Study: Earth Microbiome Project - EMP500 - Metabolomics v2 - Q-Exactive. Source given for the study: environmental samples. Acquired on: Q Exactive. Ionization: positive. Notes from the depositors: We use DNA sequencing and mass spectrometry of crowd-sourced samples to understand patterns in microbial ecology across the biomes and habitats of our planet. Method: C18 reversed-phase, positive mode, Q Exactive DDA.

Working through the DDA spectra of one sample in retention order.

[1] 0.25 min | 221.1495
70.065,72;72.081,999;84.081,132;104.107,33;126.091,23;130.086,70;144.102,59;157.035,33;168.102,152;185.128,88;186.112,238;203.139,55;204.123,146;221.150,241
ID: Ion C9H21N2O4+, likely [M+H]+ of C9H20N2O4; structure open. Likely class: Organooxygen compounds. Confidence 0.99.
Peaks:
  m/z 70.065 C4H8N+ (loss of C5H13NO4)
  m/z 72.081 C4H10N+ (loss of C5H11NO4)
  m/z 84.081 C5H10N+ (loss of C4H11NO4)
  m/z 130.086 C6H12NO2+ (loss of C3H9NO2)
  m/z 144.102 C7H14NO2+ (loss of C2H7NO2)
  m/z 168.102 C9H14NO2+ (loss of 2 H2O + NH3)
  m/z 185.128 C9H17N2O2+ (loss of 2 H2O)
  m/z 186.112 C9H16NO3+ (loss of H2O + NH3)
  m/z 203.139 C9H19N2O3+ (loss of H2O)
  m/z 204.123 C9H18NO4+ (loss of NH3)
  m/z 221.150 C9H21N2O4+ (precursor)
Chance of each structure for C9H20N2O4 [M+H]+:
  NCCCCNCC(=O)C(O)C(O)CO (in silico) 18%
  2-(4-aminobutylamino)oxane-3,4,5-triol, NCCCCNC1OCC(O)C(O)C1O 7%
  something else 75%

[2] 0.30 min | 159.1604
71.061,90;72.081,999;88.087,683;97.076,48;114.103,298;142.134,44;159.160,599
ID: Ion C7H19N4+, likely [M+H]+ of C7H18N4; structure open. Likely class: Organonitrogen compounds. Confidence 0.98.
Peaks:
  m/z 71.061 C3H7N2+ (loss of C4H12N2)
  m/z 72.081 C4H10N+ (loss of C3H9N3)
  m/z 88.087 C3H10N3+ (loss of C4H9N)
  m/z 114.103 C5H12N3+ (loss of C2H7N)
  m/z 142.134 C7H16N3+ (loss of NH3)
  m/z 159.160 C7H19N4+ (precursor)
Chance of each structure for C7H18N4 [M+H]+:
  CN(C)C(=N)NCCCCN (in silico) 20%
  CCNC(=N)NCCCCN 7%
  something else 73%

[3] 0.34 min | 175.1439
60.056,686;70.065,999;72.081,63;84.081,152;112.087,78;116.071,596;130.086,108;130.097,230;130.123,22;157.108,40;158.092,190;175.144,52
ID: Ion formula C8H19N2O2+; adduct and structure open. Confidence 1.00.
Peaks:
  m/z 70.065 C4H8N+ (loss of C4H11NO2)
  m/z 72.081 C4H10N+ (loss of C4H9NO2)
  m/z 84.081 C5H10N+ (loss of C3H9NO2)
  m/z 116.071 C5H10NO2+ (loss of C3H9N)
  m/z 130.086 C6H12NO2+ (loss of C2H7N)
  m/z 175.144 C8H19N2O2+ (precursor)

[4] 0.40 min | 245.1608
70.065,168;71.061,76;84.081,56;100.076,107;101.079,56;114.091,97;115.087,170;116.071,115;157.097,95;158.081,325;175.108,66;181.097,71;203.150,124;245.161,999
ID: Ion C10H21N4O3+, likely [M+H]+ of C10H20N4O3; structure open. Likely class: Carboxylic acids and derivatives. Confidence 0.96.
Peaks:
  m/z 70.065 C4H8N+ (loss of C6H13N3O3)
  m/z 71.061 C3H7N2+ (loss of C7H14N2O3)
  m/z 84.081 C5H10N+ (loss of C5H11N3O3)
  m/z 100.076 C5H10NO+ (loss of C5H11N3O2)
  m/z 114.091 C6H12NO+ (loss of C4H9N3O2)
  m/z 115.087 C5H11N2O+ (loss of C5H10N2O2)
  m/z 116.071 C5H10NO2+ (loss of C5H11N3O)
  m/z 157.097 C7H13N2O2+ (loss of C3H8N2O)
  m/z 158.081 C7H12NO3+ (loss of C3H9N3)
  m/z 175.108 C7H15N2O3+ (loss of C3H6N2)
  m/z 181.097 C9H13N2O2+ (loss of CH8N2O)
  m/z 203.150 C8H19N4O2+ (loss of C2H2O)
  m/z 245.161 C10H21N4O3+ (precursor)
Chance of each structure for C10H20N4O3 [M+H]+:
  CC(=O)NC(CCCNC(=N)N(C)C)C(=O)O (in silico) 10%
  CN=C(NC)NCCCC(NC(C)=O)C(=O)O (in silico) 4%
  something else 86%

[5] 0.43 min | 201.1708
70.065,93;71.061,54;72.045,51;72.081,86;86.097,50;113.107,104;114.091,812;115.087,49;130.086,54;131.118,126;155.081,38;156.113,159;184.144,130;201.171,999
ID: Ion C9H21N4O+, likely [M+H]+ of C9H20N4O; structure open. Likely class: Carboxylic acids and derivatives. Confidence 0.95.
Peaks:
  m/z 70.065 C4H8N+ (loss of C5H13N3O)
  m/z 71.061 C3H7N2+ (loss of C6H14N2O)
  m/z 72.045 C3H6NO+ (loss of C6H15N3)
  m/z 72.081 C4H10N+ (loss of C5H11N3O)
  m/z 86.097 C5H12N+ (loss of C4H9N3O)
  m/z 113.107 C6H13N2+ (loss of C3H8N2O)
  m/z 114.091 C6H12NO+ (loss of C3H9N3)
  m/z 115.087 C5H11N2O+ (loss of C4H10N2)
  m/z 131.118 C6H15N2O+ (loss of C3H6N2)
  m/z 156.113 C7H14N3O+ (loss of C2H7N)
  m/z 184.144 C9H18N3O+ (loss of NH3)
  m/z 201.171 C9H21N4O+ (precursor)
Chance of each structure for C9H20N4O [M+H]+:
  CC(=O)NCCCCNC(=N)N(C)C (in silico) 7%
  CCNC(=N)NCCCCNC(C)=O (in silico) 5%
  something else 88%

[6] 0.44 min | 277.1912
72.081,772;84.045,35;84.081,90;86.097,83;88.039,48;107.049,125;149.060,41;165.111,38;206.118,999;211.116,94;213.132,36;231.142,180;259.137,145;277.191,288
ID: Ion formula C16H25N2O2+; adduct and structure open. Confidence 0.94.
Peaks:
  m/z 72.081 C4H10N+
  m/z 84.081 C5H10N+ (loss of C11H15NO2)
  m/z 86.097 C5H12N+ (loss of C11H13NO2)
  m/z 88.039 C3H6NO2+ (loss of C13H19N)
  m/z 107.049 C7H7O+ (loss of C9H18N2O)
  m/z 149.060 C9H9O2+ (loss of C7H16N2)
  m/z 206.118 C12H16NO2+ (loss of C4H9N)
  m/z 277.191 C16H25N2O2+ (precursor)

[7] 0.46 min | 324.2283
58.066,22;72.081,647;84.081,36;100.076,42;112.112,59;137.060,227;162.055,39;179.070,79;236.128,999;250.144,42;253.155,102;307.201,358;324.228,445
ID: Ion C17H30N3O3+, likely [M+H]+ of C17H29N3O3; structure open. Confidence 0.99.
Peaks:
  m/z 72.081 C4H10N+
  m/z 100.076 C5H10NO+
  m/z 112.112 C7H14N+
  m/z 137.060 C8H9O2+ (loss of C9H21N3O)
  m/z 179.070 C10H11O3+ (loss of C7H19N3)
  m/z 236.128 C13H18NO3+ (loss of C4H12N2)
  m/z 250.144 C14H20NO3+ (loss of C3H10N2)
  m/z 253.155 C13H21N2O3+ (loss of C4H9N)
  m/z 307.201 C17H27N2O3+ (loss of NH3)
  m/z 324.228 C17H30N3O3+ (precursor)
Chance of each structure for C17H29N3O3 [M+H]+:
  COc1cc(CCC(=O)NCCCNCCCCN)ccc1O (in silico) 19%
  COc1cc(CCC(=O)NCCCCNCCCN)ccc1O (in silico) 3%
  something else 78%

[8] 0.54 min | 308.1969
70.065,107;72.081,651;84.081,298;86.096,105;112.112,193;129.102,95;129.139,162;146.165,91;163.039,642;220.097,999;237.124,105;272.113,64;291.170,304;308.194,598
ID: Unassigned.

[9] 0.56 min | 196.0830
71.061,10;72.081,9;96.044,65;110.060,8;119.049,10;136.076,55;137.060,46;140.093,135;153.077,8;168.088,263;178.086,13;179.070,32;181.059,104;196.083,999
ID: Ion C7H10N5O2+, likely [M+H]+ of C7H9N5O2; structure open. Confidence 0.82.
Peaks:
  m/z 96.044 C5H6NO+ (loss of C2H4N4O)
  m/z 140.093 C5H10N5+ (loss of C2O2)
  m/z 168.088 C6H10N5O+ (loss of CO)
  m/z 181.059 C6H7N5O2+•
  m/z 196.083 C7H10N5O2+ (precursor)
Chance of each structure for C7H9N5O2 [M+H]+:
  Cn1c(=O)[nH]c(=N)c2[nH]c(=O)n(C)c21 14%
  Cn1c(=O)[nH]c2c([nH]c(=O)n2C)c1=N 8%
  CN(C)c1nc2[nH]c(=O)[nH]c2c(=O)[nH]1 (in silico) 5%
  something else 73%

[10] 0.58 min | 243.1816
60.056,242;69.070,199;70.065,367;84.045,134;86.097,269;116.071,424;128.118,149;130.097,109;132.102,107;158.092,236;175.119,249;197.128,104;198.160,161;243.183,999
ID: No confident match or formula.

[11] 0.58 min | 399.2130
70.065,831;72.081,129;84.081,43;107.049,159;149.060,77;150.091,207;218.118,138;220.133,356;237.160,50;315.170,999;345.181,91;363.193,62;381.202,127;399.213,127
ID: Ion formula probably C19H31N2O7+. Confidence 0.54.
Peaks:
  m/z 70.065 C4H8N+
  m/z 72.081 C4H10N+
  m/z 84.081 C5H10N+
  m/z 107.049 C7H7O+
  m/z 149.060 C9H9O2+
  m/z 150.091 C9H12NO+
  m/z 218.118 C13H16NO2+ (loss of C6H15NO5)
  m/z 220.133 C13H18NO2+ (loss of C6H13NO5)
  m/z 237.160 C13H21N2O2+ (loss of C6H10O5)
  m/z 315.170 C18H23N2O3+ (loss of CH8O4)
  m/z 345.181 C19H25N2O4+ (loss of 3 H2O)
  m/z 363.193 C19H27N2O5+ (loss of 2 H2O)
  m/z 381.202 C19H29N2O6+ (loss of H2O)
  m/z 399.213 C19H31N2O7+ (precursor)

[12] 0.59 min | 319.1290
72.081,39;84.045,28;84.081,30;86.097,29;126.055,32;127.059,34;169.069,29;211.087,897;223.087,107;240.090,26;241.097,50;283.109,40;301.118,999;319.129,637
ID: Ion C16H19N2O5+, likely [M+H]+ of C16H18N2O5; structure open. Confidence 0.79.
Peaks:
  m/z 211.087 C13H11N2O+ (loss of C3H8O4)
  m/z 223.087 C14H11N2O+ (loss of C2H8O4)
  m/z 241.097 C14H13N2O2+ (loss of C2H6O3)
  m/z 283.109 C16H15N2O3+ (loss of 2 H2O)
  m/z 301.118 C16H17N2O4+ (loss of H2O)
  m/z 319.129 C16H19N2O5+ (precursor)
Chance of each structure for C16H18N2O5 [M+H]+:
  1-(9H-pyrido[3,4-b]indol-1-yl)pentane-1,2,3,4,5-pentol, OCC(O)C(O)C(O)C(O)c1nccc2c1[nH]c1ccccc12 (in silico) 11%
  OCc1cc2c([nH]c3ccccc32)c(C(O)C(O)C(O)CO)n1 6%
  1-(1H-perimidin-2-yl)pentane-1,2,3,4,5-pentol, OCC(O)C(O)C(O)C(O)C1=Nc2cccc3cccc(c23)N1 4%
  something else 79%

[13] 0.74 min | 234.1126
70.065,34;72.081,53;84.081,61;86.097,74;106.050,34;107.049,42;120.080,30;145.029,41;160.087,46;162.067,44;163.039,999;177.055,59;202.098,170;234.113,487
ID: Ion formula C13H16NO3+; adduct and structure open. Confidence 0.98.
Peaks:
  m/z 72.081 C4H10N+ (loss of C9H6O3)
  m/z 84.081 C5H10N+ (loss of C8H6O3)
  m/z 86.097 C5H12N+ (loss of C8H4O3)
  m/z 107.049 C7H7O+ (loss of C6H9NO2)
  m/z 145.029 C9H5O2+ (loss of C4H11NO)
  m/z 163.039 C9H7O3+ (loss of C4H9N)
  m/z 177.055 C10H9O3+ (loss of C3H7N)
  m/z 234.113 C13H16NO3+ (precursor)

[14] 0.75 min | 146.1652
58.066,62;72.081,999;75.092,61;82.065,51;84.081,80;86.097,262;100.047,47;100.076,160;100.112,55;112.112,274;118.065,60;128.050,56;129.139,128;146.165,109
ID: spermidine, NCCCCNCCCN; C7H19N3, [M+H]+. No standard was run. Likely class: Organonitrogen compounds. Confidence 0.96.
Peaks:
  m/z 58.066 C3H8N+ (loss of C4H12N2)
  m/z 72.081 C4H10N+ (loss of C3H10N2)
  m/z 75.092 C3H11N2+ (loss of C4H9N)
  m/z 86.097 C5H12N+ (loss of C2H8N2)
  m/z 100.112 C6H14N+ (loss of CH6N2)
  m/z 129.139 C7H17N2+ (loss of NH3)
  m/z 146.165 C7H20N3+ (precursor)
Chance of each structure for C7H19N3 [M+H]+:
  spermidine, NCCCCNCCCN 96%
  something else 4%

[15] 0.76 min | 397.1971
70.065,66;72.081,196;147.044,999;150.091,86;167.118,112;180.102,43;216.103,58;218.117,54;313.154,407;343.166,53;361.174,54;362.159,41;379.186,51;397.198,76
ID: Ion C19H29N2O7+, likely [M+H]+ of C19H28N2O7; structure open. Confidence 0.92.
Peaks:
  m/z 70.065 C4H8N+
  m/z 72.081 C4H10N+
  m/z 147.044 C9H7O2+
  m/z 150.091 C9H12NO+
  m/z 167.118 C9H15N2O+
  m/z 180.102 C10H14NO2+
  m/z 218.117 C13H16NO2+ (loss of C6H13NO5)
  m/z 313.154 C18H21N2O3+ (loss of CH8O4)
  m/z 343.166 C19H23N2O4+ (loss of 3 H2O)
  m/z 362.159 C19H24NO6+ (loss of H2O + NH3)
  m/z 379.186 C19H27N2O6+ (loss of H2O)
  m/z 397.198 C19H29N2O7+ (precursor)
Chance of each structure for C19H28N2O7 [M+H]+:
  O=C(C=Cc1ccc(O)cc1)NCCCCNCC(=O)C(O)C(O)C(O)CO (in silico) 22%
  something else 78%

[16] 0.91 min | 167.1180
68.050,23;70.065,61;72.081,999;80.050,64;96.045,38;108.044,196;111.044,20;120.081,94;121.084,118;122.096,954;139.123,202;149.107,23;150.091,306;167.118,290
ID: Ion formula C9H15N2O+; adduct and structure open. Confidence 0.98.
Peaks:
  m/z 70.065 C4H8N+ (loss of C5H7NO)
  m/z 72.081 C4H10N+ (loss of C5H5NO)
  m/z 80.050 C5H6N+ (loss of C4H9NO)
  m/z 108.044 C6H6NO+ (loss of C3H9N)
  m/z 120.081 C8H10N+ (loss of CH5NO)
  m/z 122.096 C8H12N+ (loss of CH3NO)
  m/z 139.123 C8H15N2+ (loss of CO)
  m/z 150.091 C9H12NO+ (loss of NH3)
  m/z 167.118 C9H15N2O+ (precursor)
Chance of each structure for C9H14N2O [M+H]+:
  NCCCCn1cccc1C=O (in silico) 12%
  NCCCCc1ccc(C=O)[nH]1 (in silico) 4%
  something else 84%

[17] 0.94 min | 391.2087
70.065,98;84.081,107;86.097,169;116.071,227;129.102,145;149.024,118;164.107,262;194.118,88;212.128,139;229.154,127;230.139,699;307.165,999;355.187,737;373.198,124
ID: Ion C17H31N2O8+, likely [M+H]+ of C17H30N2O8; structure open. Confidence 0.96.
Peaks:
  m/z 70.065 C4H8N+
  m/z 84.081 C5H10N+
  m/z 86.097 C5H12N+
  m/z 116.071 C5H10NO2+
  m/z 129.102 C6H13N2O+
  m/z 149.024 C8H5O3+
  m/z 164.107 C10H14NO+
  m/z 194.118 C11H16NO2+ (loss of C6H15NO6)
  m/z 212.128 C11H18NO3+ (loss of C6H13NO5)
  m/z 229.154 C11H21N2O3+ (loss of C6H10O5)
  m/z 230.139 C11H20NO4+ (loss of C6H11NO4)
  m/z 307.165 C16H23N2O4+ (loss of CH8O4)
  m/z 355.187 C17H27N2O6+ (loss of 2 H2O)
Chance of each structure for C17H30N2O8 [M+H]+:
  CC(C)CC(NCC(=O)C(O)C(O)C(O)CO)C(=O)N1CCCC1C(=O)O (in silico) 15%
  something else 85%

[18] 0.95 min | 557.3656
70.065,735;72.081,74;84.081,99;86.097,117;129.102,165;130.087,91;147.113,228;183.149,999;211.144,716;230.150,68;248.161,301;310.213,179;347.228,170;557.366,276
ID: Ion C26H49N6O7+, likely [M+H]+ of C26H48N6O7; structure open. Confidence 0.99.
Peaks:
  m/z 70.065 C4H8N+
  m/z 72.081 C4H10N+
  m/z 84.081 C5H10N+
  m/z 86.097 C5H12N+
  m/z 129.102 C6H13N2O+
  m/z 130.087 C6H12NO2+
  m/z 147.113 C6H15N2O2+
  m/z 183.149 C10H19N2O+
  m/z 211.144 C11H19N2O2+
  m/z 230.150 C10H20N3O3+
  m/z 248.161 C10H22N3O4+
  m/z 310.213 C16H28N3O3+
  m/z 557.366 C26H49N6O7+ (precursor)
Chance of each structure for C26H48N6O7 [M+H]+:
  CCC(C)C(NC(=O)C1CCCN1)C(=O)NC(C(=O)NC(C(=O)NC(CCCCN)C(=O)O)C(C)O)C(C)C (in silico) 17%
  something else 83%

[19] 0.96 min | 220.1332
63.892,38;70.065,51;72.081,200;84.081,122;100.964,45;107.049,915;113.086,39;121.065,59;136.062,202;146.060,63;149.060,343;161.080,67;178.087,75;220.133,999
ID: Ion formula C13H18NO2+; adduct and structure open. Confidence 0.99.
Peaks:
  m/z 70.065 C4H8N+ (loss of C9H10O2)
  m/z 72.081 C4H10N+ (loss of C9H8O2)
  m/z 84.081 C5H10N+ (loss of C8H8O2)
  m/z 107.049 C7H7O+ (loss of C6H11NO)
  m/z 121.065 C8H9O+ (loss of C5H9NO)
  m/z 146.060 C9H8NO+ (loss of C4H10O)
  m/z 149.060 C9H9O2+ (loss of C4H9N)
  m/z 178.087 C10H12NO2+ (loss of C3H6)
  m/z 220.133 C13H18NO2+ (precursor)

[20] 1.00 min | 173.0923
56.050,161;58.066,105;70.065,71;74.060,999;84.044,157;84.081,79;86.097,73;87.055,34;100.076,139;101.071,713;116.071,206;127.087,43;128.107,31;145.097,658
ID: Ion formula C7H13N2O3+; adduct and structure open. Confidence 1.00.
Peaks:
  m/z 56.050 C3H6N+ (loss of C4H7NO3)
  m/z 58.066 C3H8N+ (loss of C4H5NO3)
  m/z 70.065 C4H8N+ (loss of C3H5NO3)
  m/z 74.060 C3H8NO+ (loss of C4H5NO2)
  m/z 84.044 C4H6NO+ (loss of C3H7NO2)
  m/z 84.081 C5H10N+ (loss of C2H3NO3)
  m/z 86.097 C5H12N+ (loss of C2HNO3)
  m/z 100.076 C5H10NO+ (loss of C2H3NO2)
  m/z 101.071 C4H9N2O+ (loss of C3H4O2)
  m/z 116.071 C5H10NO2+ (loss of C2H3NO)
  m/z 127.087 C6H11N2O+ (loss of CH2O2)
  m/z 145.097 C6H13N2O2+ (loss of CO)

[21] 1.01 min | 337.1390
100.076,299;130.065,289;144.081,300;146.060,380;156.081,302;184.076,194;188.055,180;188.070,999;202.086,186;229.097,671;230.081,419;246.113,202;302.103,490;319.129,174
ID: Ion C16H21N2O6+, likely [M+H]+ of C16H20N2O6; structure open. Confidence 0.96.
Peaks:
  m/z 100.076 C5H10NO+
  m/z 130.065 C9H8N+
  m/z 144.081 C10H10N+ (loss of C6H11NO6)
  m/z 146.060 C9H8NO+ (loss of C7H13NO5)
  m/z 156.081 C11H10N+ (loss of C5H11NO6)
  m/z 184.076 C12H10NO+ (loss of C4H11NO5)
  m/z 188.055 C7H10NO5+ (loss of C9H11NO)
  m/z 188.070 C11H10NO2+ (loss of C5H11NO4)
  m/z 202.086 C12H12NO2+ (loss of C4H9NO4)
  m/z 229.097 C13H13N2O2+ (loss of C3H8O4)
  m/z 230.081 C13H12NO3+ (loss of C3H9NO3)
  m/z 246.113 C14H16NO3+ (loss of C2H5NO3)
  m/z 302.103 C16H16NO5+ (loss of H2O + NH3)
  m/z 319.129 C16H19N2O5+ (loss of H2O)
Chance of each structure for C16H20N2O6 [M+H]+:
  NC(Cc1cn(C2OCC(O)C(O)C2O)c2ccccc12)C(=O)O 8%
  NC(Cc1c(C2OCC(O)C(O)C2O)[nH]c2ccccc12)C(=O)O 8%
  NC(Cc1cn(C2OC(CO)C(O)C2O)c2ccccc12)C(=O)O (in silico) 5%
  O=C(O)C1Cc2c([nH]c3ccccc23)C(C(O)C(O)C(O)CO)N1 5%
  something else 74%

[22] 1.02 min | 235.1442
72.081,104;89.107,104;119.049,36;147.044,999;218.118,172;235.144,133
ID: Ion formula C13H19N2O2+; adduct and structure open. Confidence 1.00.
Peaks:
  m/z 72.081 C4H10N+ (loss of C9H9NO2)
  m/z 89.107 C4H13N2+ (loss of C9H6O2)
  m/z 147.044 C9H7O2+ (loss of C4H12N2)
  m/z 218.118 C13H16NO2+ (loss of NH3)
  m/z 235.144 C13H19N2O2+ (precursor)

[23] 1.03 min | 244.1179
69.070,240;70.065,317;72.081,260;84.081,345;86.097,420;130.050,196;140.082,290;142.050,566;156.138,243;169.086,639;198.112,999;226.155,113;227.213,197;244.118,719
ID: Ion C11H18NO5+, likely [M+H]+ of C11H17NO5; structure open. Confidence 0.78.
Peaks:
  m/z 69.070 C5H9+ (loss of C6H9NO5)
  m/z 70.065 C4H8N+ (loss of C7H10O5)
  m/z 72.081 C4H10N+ (loss of C7H8O5)
  m/z 84.081 C5H10N+ (loss of C6H8O5)
  m/z 86.097 C5H12N+ (loss of C6H6O5)
  m/z 130.050 C5H8NO3+ (loss of C6H10O2)
  m/z 142.050 C6H8NO3+ (loss of C5H10O2)
  m/z 156.138 C9H18NO+ (loss of C2O4)
  m/z 169.086 C9H13O3+ (loss of C2H5NO2)
  m/z 198.112 C10H16NO3+ (loss of CH2O2)
  m/z 244.118 C11H18NO5+ (precursor)

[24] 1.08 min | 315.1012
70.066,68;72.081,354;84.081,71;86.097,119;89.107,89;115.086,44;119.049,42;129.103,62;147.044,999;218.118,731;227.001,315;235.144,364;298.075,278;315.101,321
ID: Ion C13H19N2O5S+, likely [M+H]+ of C13H18N2O5S; structure open. Confidence 0.97.
Peaks:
  m/z 70.066 C4H8N+
  m/z 72.081 C4H10N+
  m/z 84.081 C5H10N+
  m/z 86.097 C5H12N+
  m/z 89.107 C4H13N2+
  m/z 115.086 C5H11N2O+
  m/z 119.049 C8H7O+ (loss of C5H12N2O4S)
  m/z 129.103 C6H13N2O+ (loss of C7H6O4S)
  m/z 147.044 C9H7O2+ (loss of C4H12N2O3S)
  m/z 218.118 C13H16NO2+ (loss of H3NO3S)
  m/z 227.001 C9H7O5S+ (loss of C4H12N2)
  m/z 235.144 C13H19N2O2+ (loss of SO3)
  m/z 298.075 C13H16NO5S+ (loss of NH3)
  m/z 315.101 C13H19N2O5S+ (precursor)
Chance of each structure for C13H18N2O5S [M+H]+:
  NCCCCNC(=O)C=Cc1ccc(OS(=O)(=O)O)cc1 (in silico) 21%
  something else 79%

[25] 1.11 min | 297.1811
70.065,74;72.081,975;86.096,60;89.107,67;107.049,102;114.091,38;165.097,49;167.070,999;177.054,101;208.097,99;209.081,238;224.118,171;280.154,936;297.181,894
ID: Ion C15H25N2O4+, likely [M+H]+ of C15H24N2O4; structure open. Confidence 0.98.
Peaks:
  m/z 70.065 C4H8N+
  m/z 72.081 C4H10N+
  m/z 86.096 C5H12N+
  m/z 89.107 C4H13N2+
  m/z 107.049 C7H7O+ (loss of C8H18N2O3)
  m/z 167.070 C9H11O3+ (loss of C6H14N2O)
  m/z 208.097 C11H14NO3+ (loss of C4H11NO)
  m/z 209.081 C11H13O4+ (loss of C4H12N2)
  m/z 280.154 C15H22NO4+ (loss of NH3)
  m/z 297.181 C15H25N2O4+ (precursor)
Chance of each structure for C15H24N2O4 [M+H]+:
  COc1cc(CCC(=O)NCCCCN)cc(OC)c1O (in silico) 16%
  something else 84%

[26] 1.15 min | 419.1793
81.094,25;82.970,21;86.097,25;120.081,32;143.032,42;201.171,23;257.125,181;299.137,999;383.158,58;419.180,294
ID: Unknown.

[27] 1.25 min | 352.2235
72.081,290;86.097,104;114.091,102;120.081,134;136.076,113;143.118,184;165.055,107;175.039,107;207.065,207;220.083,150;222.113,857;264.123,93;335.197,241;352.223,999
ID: Ion C18H30N3O4+, likely [M+H]+ of C18H29N3O4; structure open. Confidence 0.96.
Peaks:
  m/z 72.081 C4H10N+
  m/z 86.097 C5H12N+
  m/z 114.091 C6H12NO+
  m/z 120.081 C8H10N+
  m/z 136.076 C8H10NO+
  m/z 143.118 C7H15N2O+
  m/z 165.055 C9H9O3+ (loss of C9H21N3O)
  m/z 175.039 C10H7O3+ (loss of C8H23N3O)
  m/z 207.065 C11H11O4+ (loss of C7H19N3)
  m/z 222.113 C12H16NO3+ (loss of C6H14N2O)
  m/z 264.123 C14H18NO4+ (loss of C4H12N2)
  m/z 335.197 C18H27N2O4+ (loss of NH3)
  m/z 352.223 C18H30N3O4+ (precursor)
Chance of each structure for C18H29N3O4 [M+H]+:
  COc1cc(C=CC(=O)NCCCCNCCCN)cc(OC)c1O 8%
  COc1cc(C=CC(=O)NCCCNCCCCN)cc(OC)c1O (in silico) 5%
  CC(=O)NCCCCNCCCNC(=O)CCc1ccc(O)c(O)c1 (in silico) 4%
  something else 83%

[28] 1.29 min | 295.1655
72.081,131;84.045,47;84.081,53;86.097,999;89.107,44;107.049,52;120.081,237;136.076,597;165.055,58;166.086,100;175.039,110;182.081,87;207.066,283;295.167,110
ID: [M+H]+ of C15H22N2O4: H-Leu-Tyr-OH, CC(C)CC(N)C(=O)NC(Cc1ccc(O)cc1)C(=O)O, or an isomer much like it. Likely class: Carboxylic acids and derivatives. Confidence 0.94.
Peaks:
  m/z 72.081 C4H10N+
  m/z 84.045 C4H6NO+
  m/z 84.081 C5H10N+
  m/z 86.097 C5H12N+
  m/z 89.107 C4H13N2+
  m/z 107.049 C7H7O+ (loss of C8H16N2O3)
  m/z 120.081 C8H10N+ (loss of C7H13NO4)
  m/z 136.076 C8H10NO+ (loss of C7H13NO3)
  m/z 165.055 C9H9O3+ (loss of C6H14N2O)
  m/z 166.086 C9H12NO2+ (loss of C6H11NO2)
  m/z 182.081 C9H12NO3+ (loss of C6H11NO)
  m/z 207.066 C11H11O4+ (loss of C4H12N2)
  m/z 295.167 C15H23N2O4+ (precursor)
Chance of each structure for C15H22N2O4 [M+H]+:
  H-Leu-Tyr-OH, CC(C)CC(N)C(=O)NC(Cc1ccc(O)cc1)C(=O)O 45%
  Ile-Tyr, CCC(C)C(N)C(=O)NC(Cc1ccc(O)cc1)C(=O)O 7%
  something else 48%

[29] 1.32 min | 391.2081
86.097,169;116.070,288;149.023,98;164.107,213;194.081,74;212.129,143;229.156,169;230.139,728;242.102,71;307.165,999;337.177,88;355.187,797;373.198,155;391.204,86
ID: Ion C17H31N2O8+, likely [M+H]+ of C17H30N2O8; structure open. Likely class: Carboxylic acids and derivatives. Confidence 0.98.
Peaks:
  m/z 86.097 C5H12N+
  m/z 116.070 C5H10NO2+
  m/z 149.023 C8H5O3+
  m/z 164.107 C10H14NO+
  m/z 194.081 C10H12NO3+ (loss of C7H19NO5)
  m/z 212.129 C11H18NO3+ (loss of C6H13NO5)
  m/z 230.139 C11H20NO4+ (loss of C6H11NO4)
  m/z 242.102 C11H16NO5+ (loss of C6H15NO3)
  m/z 307.165 C16H23N2O4+ (loss of CH8O4)
  m/z 337.177 C17H25N2O5+ (loss of 3 H2O)
  m/z 355.187 C17H27N2O6+ (loss of 2 H2O)
  m/z 373.198 C17H29N2O7+ (loss of H2O)
  m/z 391.204 C17H31N2O8+ (precursor)
Chance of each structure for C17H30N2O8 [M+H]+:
  CC(C)CC(NCC(=O)C(O)C(O)C(O)CO)C(=O)N1CCCC1C(=O)O (in silico) 15%
  something else 85%

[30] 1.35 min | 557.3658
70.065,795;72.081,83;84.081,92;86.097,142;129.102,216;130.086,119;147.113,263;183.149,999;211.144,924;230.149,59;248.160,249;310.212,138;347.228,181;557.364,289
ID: Ion C26H49N6O7+, likely [M+H]+ of C26H48N6O7; structure open. Likely class: Polypeptides. Confidence 0.99.
Peaks:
  m/z 70.065 C4H8N+
  m/z 72.081 C4H10N+
  m/z 84.081 C5H10N+
  m/z 86.097 C5H12N+
  m/z 129.102 C6H13N2O+
  m/z 130.086 C6H12NO2+
  m/z 147.113 C6H15N2O2+
  m/z 183.149 C10H19N2O+
  m/z 211.144 C11H19N2O2+
  m/z 248.160 C10H22N3O4+
  m/z 310.212 C16H28N3O3+
  m/z 347.228 C15H31N4O5+
  m/z 557.364 C26H49N6O7+ (precursor)
Chance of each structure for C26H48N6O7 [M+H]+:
  CCC(C)C(NC(=O)C1CCCN1)C(=O)NC(C(=O)NC(C(=O)NC(CCCCN)C(=O)O)C(C)O)C(C)C (in silico) 17%
  something else 83%
